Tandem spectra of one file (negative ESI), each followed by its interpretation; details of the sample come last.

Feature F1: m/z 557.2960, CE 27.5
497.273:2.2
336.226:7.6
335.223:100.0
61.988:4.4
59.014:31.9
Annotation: Ion C28H45O11-, likely [M+CH3COO]- of C26H42O9; structure open. Class: Prenol lipids.
Peak formulas, by exact mass: 59.014 C2H3O2-; 335.223 C20H31O4-

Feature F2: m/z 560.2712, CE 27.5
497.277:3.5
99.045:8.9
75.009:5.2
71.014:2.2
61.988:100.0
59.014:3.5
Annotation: The ion is best explained as C26H42NO12-.
Peak formulas, by exact mass: 75.009 C2H3O3-; 99.045 C5H7O2-

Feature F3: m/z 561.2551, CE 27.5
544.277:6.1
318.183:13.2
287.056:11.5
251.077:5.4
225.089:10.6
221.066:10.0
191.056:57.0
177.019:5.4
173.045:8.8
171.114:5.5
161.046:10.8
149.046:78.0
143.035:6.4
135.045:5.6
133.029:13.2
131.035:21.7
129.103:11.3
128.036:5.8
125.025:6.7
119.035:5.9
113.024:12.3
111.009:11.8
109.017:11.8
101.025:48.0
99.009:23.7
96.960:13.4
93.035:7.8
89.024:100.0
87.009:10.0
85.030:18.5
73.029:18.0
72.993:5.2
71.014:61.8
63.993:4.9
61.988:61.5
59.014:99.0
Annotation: Ion formula C26H41O13-; adduct and structure open.
Peak formulas, by exact mass: 59.014 C2H3O2-; 71.014 C3H3O2-; 72.993 C2HO3-; 73.029 C3H5O2-; 85.030 C4H5O2-; 87.009 C3H3O3-; 89.024 C3H5O3-; 93.035 C6H5O-; 99.009 C4H3O3-; 101.025 C4H5O3-; 111.009 C5H3O3-; 113.024 C5H5O3-; 119.035 C4H7O4-; 125.025 C6H5O3-; 131.035 C5H7O4-; 133.029 C8H5O2-; 135.045 C8H7O2-; 143.035 C6H7O4-; 149.046 C5H9O5-; 161.046 C6H9O5-; 173.045 C7H9O5-; 191.056 C7H11O6-; 221.066 C8H13O7-; 251.077 C9H15O8-; 287.056 C15H11O6-

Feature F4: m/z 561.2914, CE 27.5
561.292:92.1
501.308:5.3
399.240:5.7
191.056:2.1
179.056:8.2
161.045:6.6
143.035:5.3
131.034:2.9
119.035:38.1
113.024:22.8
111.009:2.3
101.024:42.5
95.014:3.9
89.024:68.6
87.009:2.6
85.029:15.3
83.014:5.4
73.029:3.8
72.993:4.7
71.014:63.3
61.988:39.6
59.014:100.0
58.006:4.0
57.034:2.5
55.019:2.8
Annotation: Ion formula C27H45O12-; adduct and structure open.
Peak formulas, by exact mass: 59.014 C2H3O2-; 71.014 C3H3O2-; 72.993 C2HO3-; 83.014 C4H3O2-; 85.029 C4H5O2-; 89.024 C3H5O3-; 101.024 C4H5O3-; 113.024 C5H5O3-; 119.035 C4H7O4-; 143.035 C6H7O4-; 161.045 C6H9O5-; 179.056 C6H11O6-; 399.240 C21H35O7-; 561.292 C27H45O12- (precursor)

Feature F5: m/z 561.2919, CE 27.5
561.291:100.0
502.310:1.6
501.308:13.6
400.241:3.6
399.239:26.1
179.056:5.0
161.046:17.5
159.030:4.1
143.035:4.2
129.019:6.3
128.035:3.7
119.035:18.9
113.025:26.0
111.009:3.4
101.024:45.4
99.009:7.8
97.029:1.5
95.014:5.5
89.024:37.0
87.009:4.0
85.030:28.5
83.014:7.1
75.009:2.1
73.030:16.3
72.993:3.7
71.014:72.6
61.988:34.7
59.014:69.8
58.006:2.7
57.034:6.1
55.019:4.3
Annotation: Ion formula C27H45O12-; adduct and structure open.
Peak formulas, by exact mass: 55.019 C3H3O-; 57.034 C3H5O-; 59.014 C2H3O2-; 71.014 C3H3O2-; 72.993 C2HO3-; 73.030 C3H5O2-; 83.014 C4H3O2-; 85.030 C4H5O2-; 87.009 C3H3O3-; 89.024 C3H5O3-; 95.014 C5H3O2-; 99.009 C4H3O3-; 101.024 C4H5O3-; 111.009 C5H3O3-; 113.025 C5H5O3-; 119.035 C4H7O4-; 129.019 C5H5O4-; 143.035 C6H7O4-; 159.030 C6H7O5-; 161.046 C6H9O5-; 179.056 C6H11O6-; 399.239 C21H35O7-; 561.291 C27H45O12- (precursor)

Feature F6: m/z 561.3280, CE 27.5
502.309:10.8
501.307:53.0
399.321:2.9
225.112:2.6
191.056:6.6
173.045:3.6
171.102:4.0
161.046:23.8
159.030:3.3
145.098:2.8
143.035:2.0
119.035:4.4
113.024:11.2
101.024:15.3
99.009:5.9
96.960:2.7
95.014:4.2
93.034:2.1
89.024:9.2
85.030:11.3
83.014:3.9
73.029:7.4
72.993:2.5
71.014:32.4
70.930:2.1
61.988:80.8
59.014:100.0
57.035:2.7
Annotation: Ion formula C28H49O11-; adduct and structure open.
Peak formulas, by exact mass: 59.014 C2H3O2-; 71.014 C3H3O2-; 73.029 C3H5O2-; 85.030 C4H5O2-; 89.024 C3H5O3-; 95.014 C5H3O2-; 99.009 C4H3O3-; 101.024 C4H5O3-; 113.024 C5H5O3-; 119.035 C4H7O4-; 161.046 C6H9O5-; 171.102 C9H15O3-; 191.056 C7H11O6-; 501.307 C26H45O9-

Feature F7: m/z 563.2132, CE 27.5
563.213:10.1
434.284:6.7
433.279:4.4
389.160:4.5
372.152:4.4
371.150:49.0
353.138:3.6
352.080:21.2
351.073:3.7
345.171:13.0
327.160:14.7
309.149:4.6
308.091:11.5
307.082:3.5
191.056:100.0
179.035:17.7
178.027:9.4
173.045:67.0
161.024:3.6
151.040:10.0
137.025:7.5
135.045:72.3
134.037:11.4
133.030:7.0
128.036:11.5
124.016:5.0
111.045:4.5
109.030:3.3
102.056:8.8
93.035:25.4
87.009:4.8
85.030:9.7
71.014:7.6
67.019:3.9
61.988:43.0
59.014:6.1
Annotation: Ion formula C28H35O12-; adduct and structure open. Class: Organooxygen compounds.
Peak formulas, by exact mass: 59.014 C2H3O2-; 71.014 C3H3O2-; 85.030 C4H5O2-; 87.009 C3H3O3-; 93.035 C6H5O-; 111.045 C6H7O2-; 133.030 C8H5O2-; 134.037 C8H6O2-•; 135.045 C8H7O2-; 137.025 C7H5O3-; 151.040 C8H7O3-; 173.045 C7H9O5-; 179.035 C9H7O4-; 191.056 C7H11O6-; 308.091 C15H16O7-•; 327.160 C20H23O4-; 345.171 C20H25O5-; 352.080 C16H16O9-•; 563.213 C28H35O12- (precursor)

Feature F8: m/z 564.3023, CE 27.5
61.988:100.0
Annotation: Precursor ion composition C26H46NO12-; no structure assigned.

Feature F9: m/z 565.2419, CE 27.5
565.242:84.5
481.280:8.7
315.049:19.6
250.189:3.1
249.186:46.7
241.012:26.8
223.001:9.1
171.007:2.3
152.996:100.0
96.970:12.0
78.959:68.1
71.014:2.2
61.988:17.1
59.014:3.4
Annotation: Level 3: LPI 16:3 | C25H43O12P | [M-H]-. The chain is known only by its carbons and double bonds.
Peak formulas, by exact mass: 78.959 O3P-; 96.970 H2O4P-; 152.996 C3H6O5P-; 223.001 C6H8O7P-; 241.012 C6H10O8P-; 249.186 C16H25O2-; 315.049 C9H16O10P-; 565.242 C25H42O12P- (precursor)

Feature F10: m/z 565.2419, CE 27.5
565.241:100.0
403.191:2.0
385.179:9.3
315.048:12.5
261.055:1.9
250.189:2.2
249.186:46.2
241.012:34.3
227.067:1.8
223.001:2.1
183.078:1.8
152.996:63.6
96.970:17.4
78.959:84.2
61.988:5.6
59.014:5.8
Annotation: Level 3: LPI 16:3 | C25H43O12P | [M-H]-.
Peak formulas, by exact mass: 59.014 C2H3O2-; 78.959 O3P-; 96.970 H2O4P-; 152.996 C3H6O5P-; 241.012 C6H10O8P-; 385.179 C19H30O6P-; 565.241 C25H42O12P- (precursor)

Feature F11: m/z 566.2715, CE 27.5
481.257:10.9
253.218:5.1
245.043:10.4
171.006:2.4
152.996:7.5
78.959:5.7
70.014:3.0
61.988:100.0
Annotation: No annotation.

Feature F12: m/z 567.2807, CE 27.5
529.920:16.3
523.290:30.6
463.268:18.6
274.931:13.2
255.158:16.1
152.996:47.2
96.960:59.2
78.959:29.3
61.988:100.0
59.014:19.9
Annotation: No confident match or formula.

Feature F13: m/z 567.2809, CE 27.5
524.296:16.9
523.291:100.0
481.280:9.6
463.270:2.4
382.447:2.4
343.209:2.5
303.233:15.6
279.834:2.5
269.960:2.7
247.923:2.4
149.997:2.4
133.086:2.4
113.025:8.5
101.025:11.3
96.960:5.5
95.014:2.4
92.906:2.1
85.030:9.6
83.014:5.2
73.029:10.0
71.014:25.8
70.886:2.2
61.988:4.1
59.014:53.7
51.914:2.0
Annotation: Ion C29H43O11-, likely [M-H]- of C29H44O11; structure open.
Peak formulas, by exact mass: 59.014 C2H3O2-; 71.014 C3H3O2-; 73.029 C3H5O2-; 83.014 C4H3O2-; 85.030 C4H5O2-; 101.025 C4H5O3-; 113.025 C5H5O3-; 303.233 C20H31O2-; 523.291 C28H43O9-

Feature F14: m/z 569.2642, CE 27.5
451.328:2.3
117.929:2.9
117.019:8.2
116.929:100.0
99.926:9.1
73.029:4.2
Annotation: Unassigned.

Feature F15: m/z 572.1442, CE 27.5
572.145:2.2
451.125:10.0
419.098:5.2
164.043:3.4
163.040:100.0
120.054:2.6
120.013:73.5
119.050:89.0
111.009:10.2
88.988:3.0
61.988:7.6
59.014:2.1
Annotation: No annotation.

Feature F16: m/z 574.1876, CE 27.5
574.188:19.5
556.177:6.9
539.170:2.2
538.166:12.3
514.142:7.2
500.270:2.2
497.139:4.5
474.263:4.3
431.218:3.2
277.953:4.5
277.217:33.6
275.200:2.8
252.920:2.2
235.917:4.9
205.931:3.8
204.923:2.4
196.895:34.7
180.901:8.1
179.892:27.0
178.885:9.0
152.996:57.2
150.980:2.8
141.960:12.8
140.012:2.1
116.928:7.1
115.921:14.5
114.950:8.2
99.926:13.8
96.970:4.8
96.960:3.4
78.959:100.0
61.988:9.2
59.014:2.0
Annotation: Unassigned.

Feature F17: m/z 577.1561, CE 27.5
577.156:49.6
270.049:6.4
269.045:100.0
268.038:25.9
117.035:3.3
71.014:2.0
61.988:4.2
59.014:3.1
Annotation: C27H30O14, seen as [M-H]-. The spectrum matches Rhoifolin, O1C(CO)C(O)C(O)C(OC2OC(C)C(O)C(O)C2O)C1Oc1cc(O)c2c(=O)cc(-c3ccc(O)cc3)oc2c1 (MSI level 2). Ambiguous: CC1OC(Oc2ccc(-c3cc(=O)c4c(O)cc(OC5OC(CO)C(O)C(O)C5O)cc4o3)cc2)C(O)C(O)C1O fits too. Class: Phenylpropanoids and polyketides / Flavonoids.
Peak formulas, by exact mass: 117.035 C8H5O-; 268.038 C15H8O5-•; 269.045 C15H9O5-; 577.156 C27H29O14- (precursor)

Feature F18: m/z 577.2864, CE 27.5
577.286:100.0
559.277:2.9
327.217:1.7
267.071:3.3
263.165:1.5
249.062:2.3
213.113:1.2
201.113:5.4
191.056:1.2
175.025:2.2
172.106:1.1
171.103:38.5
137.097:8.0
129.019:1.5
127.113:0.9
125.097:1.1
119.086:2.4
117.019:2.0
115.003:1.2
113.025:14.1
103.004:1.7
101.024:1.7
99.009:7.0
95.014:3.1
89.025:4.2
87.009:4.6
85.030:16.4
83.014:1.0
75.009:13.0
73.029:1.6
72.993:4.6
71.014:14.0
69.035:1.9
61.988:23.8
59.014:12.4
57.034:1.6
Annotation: Ion formula C27H45O13-; adduct and structure open.
Peak formulas, by exact mass: 57.034 C3H5O-; 59.014 C2H3O2-; 69.035 C4H5O-; 71.014 C3H3O2-; 72.993 C2HO3-; 73.029 C3H5O2-; 75.009 C2H3O3-; 85.030 C4H5O2-; 87.009 C3H3O3-; 89.025 C3H5O3-; 95.014 C5H3O2-; 99.009 C4H3O3-; 101.024 C4H5O3-; 103.004 C3H3O4-; 113.025 C5H5O3-; 117.019 C4H5O4-; 119.086 C9H11-; 137.097 C9H13O-; 171.103 C9H15O3-; 175.025 C6H7O6-; 201.113 C10H17O4-; 249.062 C9H13O8-; 559.277 C27H43O12-; 577.286 C27H45O13- (precursor)

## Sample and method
Study organism: Lycium chinense
Instrument: Q Exactive
Project: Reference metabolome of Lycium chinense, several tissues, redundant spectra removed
